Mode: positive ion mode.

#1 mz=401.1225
m/z:191.0701; int:1000; annotation:C11H11O3+ / m/z:159.0439; int:370; annotation:C10H7O2+ / m/z:365.1015; int:361; annotation:C21H17O6+ / m/z:383.1118; int:308; annotation:C21H19O7+ / m/z:175.0387; int:226; annotation:C10H7O3+ /
m/z:189.0546; int:184; annotation:C11H9O3+ / m/z:305.0804; int:166; annotation:C19H13O4+ / m/z:351.0855; int:149 / m/z:277.0857; int:137; annotation:C18H13O3+ / m/z:401.1224; int:136; annotation:precursor
Result: The ion is C21H21O8+. Elutes at 234 s.

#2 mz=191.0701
m/z:159.0439; int:1000; annotation:C10H7O2+ / m/z:191.0700; int:710; annotation:precursor / m/z:131.0491; int:406; annotation:C9H7O+ / m/z:103.0545; int:118; annotation:C8H7+ / m/z:177.0544; int:67; annotation:C10H9O3+ /
m/z:119.0856; int:59; annotation:C9H11+
Result: The ion is C11H11O3+. May be an in-source fragment. Elutes at 234 s.

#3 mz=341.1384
m/z:263.1063; int:1000; annotation:C18H15O2+ / m/z:291.1011; int:697; annotation:C19H15O3+ / m/z:235.1115; int:575; annotation:C17H15O+ / m/z:323.1269; int:411 / m/z:145.0647; int:354; annotation:C10H9O+ /
m/z:309.1116; int:266; annotation:C19H17O4+ / m/z:207.1165; int:249; annotation:C16H15+ / m/z:159.0439; int:229; annotation:C10H7O2+ / m/z:191.0702; int:228; annotation:C11H11O3+ / m/z:281.1172; int:176; annotation:C18H17O3+
Result: The ion is C20H21O5+. Elutes at 233 s.

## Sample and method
Organism or sample type: Stachytarpheta cayennensis
Mass spectrometer: Q Exactive
This injection: method: C18 reverse phase, positive mode, Q Exactive; extract: methanol-water (4:1); material: plant; latitude and longitude as deposited: 21.59 N, 157.96 W
Data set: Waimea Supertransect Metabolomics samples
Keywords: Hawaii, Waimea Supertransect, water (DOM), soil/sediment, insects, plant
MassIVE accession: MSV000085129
